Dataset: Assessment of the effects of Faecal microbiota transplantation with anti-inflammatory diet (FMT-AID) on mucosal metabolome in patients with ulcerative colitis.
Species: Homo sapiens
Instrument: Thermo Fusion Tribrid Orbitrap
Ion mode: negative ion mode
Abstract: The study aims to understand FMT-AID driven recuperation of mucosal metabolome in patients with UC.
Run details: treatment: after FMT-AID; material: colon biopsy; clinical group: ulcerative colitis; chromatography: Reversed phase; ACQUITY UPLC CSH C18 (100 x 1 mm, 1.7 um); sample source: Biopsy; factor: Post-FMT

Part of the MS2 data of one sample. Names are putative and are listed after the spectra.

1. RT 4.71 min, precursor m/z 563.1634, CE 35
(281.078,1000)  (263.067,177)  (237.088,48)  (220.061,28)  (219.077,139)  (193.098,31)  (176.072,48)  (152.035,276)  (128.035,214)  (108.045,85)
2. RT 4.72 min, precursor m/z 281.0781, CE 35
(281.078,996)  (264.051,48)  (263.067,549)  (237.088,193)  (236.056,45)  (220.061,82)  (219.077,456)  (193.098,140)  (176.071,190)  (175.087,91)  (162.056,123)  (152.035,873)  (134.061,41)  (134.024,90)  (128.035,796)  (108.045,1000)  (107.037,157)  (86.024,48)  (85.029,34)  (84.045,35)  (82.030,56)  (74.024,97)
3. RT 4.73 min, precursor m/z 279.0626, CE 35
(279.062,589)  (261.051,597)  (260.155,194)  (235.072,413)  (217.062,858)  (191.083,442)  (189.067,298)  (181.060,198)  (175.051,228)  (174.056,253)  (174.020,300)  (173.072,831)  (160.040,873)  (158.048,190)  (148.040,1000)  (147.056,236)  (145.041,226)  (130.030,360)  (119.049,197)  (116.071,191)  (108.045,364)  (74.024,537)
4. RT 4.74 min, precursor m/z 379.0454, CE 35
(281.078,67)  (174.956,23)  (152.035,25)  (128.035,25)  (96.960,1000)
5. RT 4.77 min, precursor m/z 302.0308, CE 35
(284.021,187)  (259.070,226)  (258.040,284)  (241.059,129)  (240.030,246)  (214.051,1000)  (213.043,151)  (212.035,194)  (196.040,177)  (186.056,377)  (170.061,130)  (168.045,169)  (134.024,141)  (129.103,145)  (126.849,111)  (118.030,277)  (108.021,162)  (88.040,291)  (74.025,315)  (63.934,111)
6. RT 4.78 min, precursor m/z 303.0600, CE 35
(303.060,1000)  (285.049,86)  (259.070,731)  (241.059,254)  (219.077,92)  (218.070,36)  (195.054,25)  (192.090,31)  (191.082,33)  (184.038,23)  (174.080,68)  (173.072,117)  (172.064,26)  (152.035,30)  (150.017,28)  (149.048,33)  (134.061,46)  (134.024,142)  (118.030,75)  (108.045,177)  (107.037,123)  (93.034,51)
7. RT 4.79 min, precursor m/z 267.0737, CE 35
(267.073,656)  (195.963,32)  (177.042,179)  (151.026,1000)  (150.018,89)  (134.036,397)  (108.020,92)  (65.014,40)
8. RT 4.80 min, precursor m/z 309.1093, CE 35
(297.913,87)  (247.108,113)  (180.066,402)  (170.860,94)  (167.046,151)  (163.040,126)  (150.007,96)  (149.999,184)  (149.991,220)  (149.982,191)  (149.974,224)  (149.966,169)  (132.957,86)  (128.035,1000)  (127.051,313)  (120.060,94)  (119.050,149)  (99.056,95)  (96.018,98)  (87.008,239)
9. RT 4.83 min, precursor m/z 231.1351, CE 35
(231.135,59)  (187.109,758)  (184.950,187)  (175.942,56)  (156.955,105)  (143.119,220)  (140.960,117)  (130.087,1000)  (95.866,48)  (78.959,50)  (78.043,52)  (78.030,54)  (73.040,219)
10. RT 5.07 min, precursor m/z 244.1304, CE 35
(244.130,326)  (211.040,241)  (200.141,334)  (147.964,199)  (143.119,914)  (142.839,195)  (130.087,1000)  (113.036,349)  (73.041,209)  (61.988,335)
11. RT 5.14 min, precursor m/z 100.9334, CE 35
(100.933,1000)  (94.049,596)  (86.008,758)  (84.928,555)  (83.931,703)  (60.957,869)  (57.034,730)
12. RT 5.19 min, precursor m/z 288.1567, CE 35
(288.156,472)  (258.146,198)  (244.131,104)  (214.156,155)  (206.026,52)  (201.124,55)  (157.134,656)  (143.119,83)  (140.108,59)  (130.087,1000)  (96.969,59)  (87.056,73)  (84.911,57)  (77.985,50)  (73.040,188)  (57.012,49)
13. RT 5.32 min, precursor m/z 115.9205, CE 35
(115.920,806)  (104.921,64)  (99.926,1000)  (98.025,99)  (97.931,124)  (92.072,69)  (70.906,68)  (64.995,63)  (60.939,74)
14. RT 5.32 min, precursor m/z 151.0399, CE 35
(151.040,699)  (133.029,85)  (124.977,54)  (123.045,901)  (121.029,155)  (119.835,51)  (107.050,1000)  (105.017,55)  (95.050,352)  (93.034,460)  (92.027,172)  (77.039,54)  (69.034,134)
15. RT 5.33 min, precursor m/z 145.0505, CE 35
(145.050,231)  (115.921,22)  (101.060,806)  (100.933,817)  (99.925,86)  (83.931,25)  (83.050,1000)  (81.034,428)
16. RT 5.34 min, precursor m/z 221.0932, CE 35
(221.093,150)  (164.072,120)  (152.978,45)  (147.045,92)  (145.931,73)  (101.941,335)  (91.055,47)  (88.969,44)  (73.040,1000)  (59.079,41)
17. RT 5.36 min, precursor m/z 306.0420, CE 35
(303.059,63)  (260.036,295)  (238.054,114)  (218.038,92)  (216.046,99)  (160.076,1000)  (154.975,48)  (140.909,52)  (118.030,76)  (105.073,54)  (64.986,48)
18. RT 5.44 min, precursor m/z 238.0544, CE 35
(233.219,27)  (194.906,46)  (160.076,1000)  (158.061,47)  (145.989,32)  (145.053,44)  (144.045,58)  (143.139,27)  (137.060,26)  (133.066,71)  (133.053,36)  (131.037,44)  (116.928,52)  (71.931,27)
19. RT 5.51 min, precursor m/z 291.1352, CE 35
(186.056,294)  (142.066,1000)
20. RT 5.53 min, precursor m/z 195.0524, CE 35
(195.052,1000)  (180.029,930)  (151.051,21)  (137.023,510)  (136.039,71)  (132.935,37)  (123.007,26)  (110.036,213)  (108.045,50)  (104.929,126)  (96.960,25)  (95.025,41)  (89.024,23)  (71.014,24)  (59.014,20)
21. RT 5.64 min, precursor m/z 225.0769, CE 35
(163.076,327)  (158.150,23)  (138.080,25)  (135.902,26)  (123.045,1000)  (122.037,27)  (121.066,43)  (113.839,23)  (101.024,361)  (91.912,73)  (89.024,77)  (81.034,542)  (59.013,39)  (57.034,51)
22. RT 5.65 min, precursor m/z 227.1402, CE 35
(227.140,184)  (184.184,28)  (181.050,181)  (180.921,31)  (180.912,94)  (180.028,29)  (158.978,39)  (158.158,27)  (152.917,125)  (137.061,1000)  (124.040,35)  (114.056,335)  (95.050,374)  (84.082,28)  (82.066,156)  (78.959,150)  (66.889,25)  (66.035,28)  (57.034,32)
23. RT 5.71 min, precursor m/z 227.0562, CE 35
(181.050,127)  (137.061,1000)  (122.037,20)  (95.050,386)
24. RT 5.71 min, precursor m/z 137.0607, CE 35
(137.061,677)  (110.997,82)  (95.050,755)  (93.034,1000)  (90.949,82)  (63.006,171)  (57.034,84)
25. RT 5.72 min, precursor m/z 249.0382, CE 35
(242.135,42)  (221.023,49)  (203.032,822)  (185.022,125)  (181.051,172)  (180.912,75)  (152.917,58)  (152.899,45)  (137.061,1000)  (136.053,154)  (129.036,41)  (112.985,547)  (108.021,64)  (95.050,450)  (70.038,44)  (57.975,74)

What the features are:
1 (563.1634): Ion formula C24H27N4O12-; adduct and structure open. Likely class: Carboxylic acids and derivatives. Another ion of the same compound would help confirm this. (p = 0.98).
Fragment ions: 108.045 = C6H6NO-; 128.035 = C5H6NO3-; 152.035 = C7H6NO3-; 176.072 = C10H10NO2-; 219.077 = C11H11N2O3-; 237.088 = C11H13N2O4-; 263.067 = C12H11N2O5-; 281.078 = C12H13N2O6-
2 (281.0781): Ion formula C12H13N2O6-; adduct and structure open. Likely class: Carboxylic acids and derivatives.
Fragment ions: 74.024 = C2H4NO2-; 82.030 = C4H4NO-; 86.024 = C3H4NO2-; 107.037 = C6H5NO-•; 108.045 = C6H6NO-; 128.035 = C5H6NO3-; 134.024 = C7H4NO2-; 134.061 = C8H8NO-; 152.035 = C7H6NO3-; 162.056 = C9H8NO2-; 175.087 = C10H11N2O-; 176.071 = C10H10NO2-; 193.098 = C10H13N2O2- (C2O4 lost); 219.077 = C11H11N2O3- (CH2O3 lost); 220.061 = C11H10NO4- (CH3NO2 lost); 236.056 = C11H10NO5- (CH3NO lost); 237.088 = C11H13N2O4- (CO2 lost); 263.067 = C12H11N2O5- (H2O lost); 264.051 = C12H10NO6- (NH3 lost); 281.078 = precursor
3 (279.0626): Ion formula C12H11N2O6-; adduct and structure open. Likely class: Carboxylic acids and derivatives. (p = 1.00).
Fragment ions: 74.024 = C2H4NO2-; 108.045 = C6H6NO-; 119.049 = C8H7O-; 145.041 = C8H5N2O-; 147.056 = C8H7N2O-; 148.040 = C8H6NO2-; 158.048 = C9H6N2O-•; 160.040 = C9H6NO2-; 173.072 = C10H9N2O-; 174.056 = C10H8NO2-; 175.051 = C9H7N2O2-; 189.067 = C10H9N2O2- (C2H2O4 lost); 191.083 = C10H11N2O2- (C2O4 lost); 217.062 = C11H9N2O3- (CH2O3 lost); 235.072 = C11H11N2O4- (CO2 lost); 261.051 = C12H9N2O5- (H2O lost); 279.062 = precursor
4 (379.0454): Level 4: C12H16N2O10S | [M-H]-.
Fragment ions: 96.960 = HO4S-; 281.078 = C12H13N2O6- (H2O4S lost)
5 (302.0308): Ion C14H8NO7-, likely [M-H]- of C14H9NO7; structure open. (p = 0.95).
Fragment ions: 108.021 = C6H4O2-•; 118.030 = C7H4NO-; 134.024 = C7H4NO2-; 168.045 = C11H6NO-; 170.061 = C11H8NO-; 186.056 = C11H8NO2-; 213.043 = C12H7NO3-•; 214.051 = C12H8NO3- (C2O4 lost); 258.040 = C13H8NO5- (CO2 lost)
6 (303.0600): Ion C12H12N2NaO6-, likely [M+Na-2H]- of C12H14N2O6; structure open. Likely class: Carboxylic acids and derivatives. Another ion of the same compound would help confirm this. (p = 0.93).
Fragment ions: 93.034 = C6H5O-; 107.037 = C6H5NO-•; 108.045 = C6H6NO-; 118.030 = C7H4NO-; 134.024 = C7H4NO2-; 134.061 = C8H8NO-; 152.035 = C7H6NO3-; 173.072 = C10H9N2O-; 191.082 = C10H11N2O2-; 219.077 = C11H11N2O3- (CHNaO3 lost); 241.059 = C11H10N2NaO3- (CH2O3 lost); 259.070 = C11H12N2NaO4- (CO2 lost); 285.049 = C12H10N2NaO5- (H2O lost); 303.060 = precursor
7 (267.0737): Ion C10H11N4O5-, likely [M-H]- of C10H12N4O5; structure open. (p = 1.00).
Chance of each structure for C10H12N4O5 [M-H]-: O=c1[nH]c2cn(C3CC(O)C(CO)O3)c(=O)nc2[nH]1 13%; O=c1[nH]c(=O)c2ncn(C3CC(O)C(CO)O3)c2[nH]1 9%; O=c1ncc2[nH]c(=O)n(C3CC(O)C(CO)O3)c2[nH]1 8%; O=c1[nH]c(=O)n(C2CC(O)C(CO)O2)c2nc[nH]c12 8%; O=c1[nH]c2ncn(C3CC(O)C(CO)O3)c(=O)c2[nH]1 8%; none of these 54%
Fragment ions: 65.014 = C3HN2-; 108.020 = C4H2N3O-; 134.036 = C6H4N3O-; 151.026 = C5H3N4O2-; 177.042 = C7H5N4O2- (C3H6O3 lost); 267.073 = precursor
8 (309.1093): Ion formula C14H17N2O6-; adduct and structure open. Likely class: Carboxylic acids and derivatives. (p = 1.00).
Fragment ions: 87.008 = C3H3O3-; 99.056 = C4H7N2O-; 119.050 = C8H7O-; 127.051 = C5H7N2O2-; 128.035 = C5H6NO3-; 163.040 = C9H7O3-; 167.046 = C7H7N2O3-; 180.066 = C9H10NO3-; 247.108 = C13H15N2O3- (CH2O3 lost)
9 (231.1351): Ion C10H19N2O4-, likely [M-H]- of C10H20N2O4; structure open.
Chance of each structure for C10H20N2O4 [M-H]-: Threonylleucine, CC(C)CC(NC(=O)C(N)C(C)O)C(=O)O 18%; Thr-Ile, CCC(C)C(NC(=O)C(N)C(C)O)C(=O)O 16%; none of these 66%
Fragment ions: 73.040 = C2H5N2O-; 130.087 = C6H12NO2-; 143.119 = C7H15N2O- (C3H4O3 lost); 187.109 = C8H15N2O3- (C2H4O lost); 231.135 = precursor
10 (244.1304): Ion formula C10H18N3O4-; adduct and structure open. Likely class: Carboxylic acids and derivatives.
Fragment ions: 73.041 = C2H5N2O-; 113.036 = C4H5N2O2-; 130.087 = C6H12NO2-; 143.119 = C7H15N2O-; 200.141 = C9H18N3O2- (CO2 lost); 244.130 = precursor
11 (100.9334): No confident match or formula.
12 (288.1567): Ion C12H22N3O5-, likely [M-H]- of C12H23N3O5; structure open. (p = 0.98).
Chance of each structure for C12H23N3O5 [M-H]-: Ser-Ala-Ile, CCC(C)C(NC(=O)C(C)NC(=O)C(N)CO)C(=O)O 13%; Ser-Ala-Leu, CC(C)CC(NC(=O)C(C)NC(=O)C(N)CO)C(=O)O 10%; none of these 77%
Fragment ions: 73.040 = C2H5N2O-; 87.056 = C3H7N2O-; 130.087 = C6H12NO2-; 140.108 = C8H14NO-; 143.119 = C7H15N2O-; 157.134 = C8H17N2O-; 201.124 = C9H17N2O3- (C3H5NO2 lost); 214.156 = C10H20N3O2- (C2H2O3 lost); 244.131 = C10H18N3O4- (C2H4O lost); 258.146 = C11H20N3O4- (CH2O lost); 288.156 = precursor
13 (115.9205): Unknown.
14 (151.0399): Ion C8H7O3-, likely [M-H]- of C8H8O3; structure open.
Chance of each structure for C8H8O3 [M-H]-: O=C(c1ccccc1)C(O)O 13%; 2,3-dihydro-1-benzofuran-2,3-diol, OC1Oc2ccccc2C1O 6%; 3H-2-benzofuran-1,1-diol, OC1(O)OCc2ccccc21 5%; none of these 76%
Fragment ions: 69.034 = C4H5O- (C4H2O2 lost); 77.039 = C6H5- (C2H2O3 lost); 92.027 = C6H4O-•; 93.034 = C6H5O- (C2H2O2 lost); 95.050 = C6H7O- (C2O2 lost); 107.050 = C7H7O- (CO2 lost); 121.029 = C7H5O2- (CH2O lost); 123.045 = C7H7O2- (CO lost); 133.029 = C8H5O2- (H2O lost); 151.040 = precursor
15 (145.0505): Ion formula C6H9O4-; adduct and structure open. Likely class: Fatty Acyls. (p = 1.00).
Fragment ions: 81.034 = C5H5O- (CH2O2 + H2O lost); 83.050 = C5H7O- (CH2O3 lost); 101.060 = C5H9O2- (CO2 lost); 145.050 = precursor
16 (221.0932): [M-H]- of C11H14N2O3: Glycyl-phenylalanine, NCC(=O)NC(Cc1ccccc1)C(=O)O, or an isomer much like it. Likely class: Carboxylic acids and derivatives.
Chance of each structure for C11H14N2O3 [M-H]-: Glycyl-phenylalanine, NCC(=O)NC(Cc1ccccc1)C(=O)O 90%; none of these 10%
Fragment ions: 73.040 = C2H5N2O-; 91.055 = C7H7-; 147.045 = C9H7O2- (C2H6N2O lost); 164.072 = C9H10NO2- (C2H3NO lost); 221.093 = precursor
17 (306.0420): Ion formula C12H13NNaO5S-; adduct and structure open. Another ion of the same compound would help confirm this.
Fragment ions: 118.030 = C7H4NO-; 160.076 = C10H10NO-; 216.046 = C10H11NNaOS- (C2H2O4 lost); 238.054 = C11H12NO3S- (CHNaO2 lost); 260.036 = C11H11NNaO3S- (CH2O2 lost)
18 (238.0544): Ion C11H12NO3S-, likely [M-H]- of C11H13NO3S; structure open.
Fragment ions: 133.066 = C9H9O-; 144.045 = C9H6NO- (C2H6O2S lost); 158.061 = C10H8NO- (CH4O2S lost); 160.076 = C10H10NO- (CH2O2S lost)
19 (291.1352): Ion formula probably C15H19N2O4-.
Fragment ions: 142.066 = C10H8N-; 186.056 = C11H8NO2-
20 (195.0524): Ion formula C7H7N4O3-; adduct and structure open.
Fragment ions: 95.025 = C4H3N2O-; 108.045 = C6H6NO- (CHN3O2 lost); 110.036 = C4H4N3O- (C3H3NO2 lost); 137.023 = C5H3N3O2-•; 180.029 = C6H4N4O3-•; 195.052 = precursor
21 (225.0769): Ion formula C11H13O5-; adduct and structure open.
Fragment ions: 57.034 = C3H5O-; 81.034 = C5H5O-; 89.024 = C3H5O3-; 101.024 = C4H5O3-; 121.066 = C8H9O-; 123.045 = C7H7O2-; 163.076 = C10H11O2- (CH2O3 lost)
22 (227.1402): Ion C11H19N2O3-, likely [M-H]- of C11H20N2O3; structure open. Likely class: Carboxylic acids and derivatives.
Chance of each structure for C11H20N2O3 [M-H]-: Leucylproline, CC(C)CC(N)C(=O)N1CCCC1C(=O)O 8%; H-Ile-Pro-OH, CCC(C)C(N)C(=O)N1CCCC1C(=O)O 4%; none of these 88%
Fragment ions: 82.066 = C5H8N-; 95.050 = C6H7O-; 114.056 = C5H8NO2-; 137.061 = C8H9O2- (C3H10N2O lost); 227.140 = precursor
23 (227.0562): Ion formula C10H11O6-; adduct and structure open. (p = 1.00).
Fragment ions: 95.050 = C6H7O-; 137.061 = C8H9O2- (C2H2O4 lost); 181.050 = C9H9O4- (CH2O2 lost)
24 (137.0607): Ion C8H9O2-, likely [M-H]- of C8H10O2; structure open.
Chance of each structure for C8H10O2 [M-H]-: 1-(2-Furyl)butan-3-one, CC(=O)CCc1ccco1 22%; CC(O)=C1C(=O)CC2CC12 13%; hexahydropentalene-2,5-dione, O=C1CC2CC(=O)CC2C1 10%; bicyclo[2.2.1]hept-2-ene-1-carboxylic acid, O=C(O)C12C=CC(CC1)C2 5%; bicyclo[2.2.2]octane-2,6-dione, O=C1CC2CCC1C(=O)C2 5%; none of these 45%
Fragment ions: 57.034 = C3H5O- (C5H4O lost); 93.034 = C6H5O- (C2H4O lost); 95.050 = C6H7O- (C2H2O lost); 137.061 = precursor
25 (249.0382): Ion formula C10H10NaO6-; adduct and structure open. Another ion of the same compound would help confirm this. (p = 0.91).
Fragment ions: 95.050 = C6H7O-; 112.985 = C2H2NaO4-; 136.053 = C8H8O2-•; 137.061 = C8H9O2-; 181.051 = C9H9O4- (CHNaO2 lost); 185.022 = C9H6NaO3- (CH2O2 + H2O lost); 203.032 = C9H8NaO4- (CH2O2 lost)
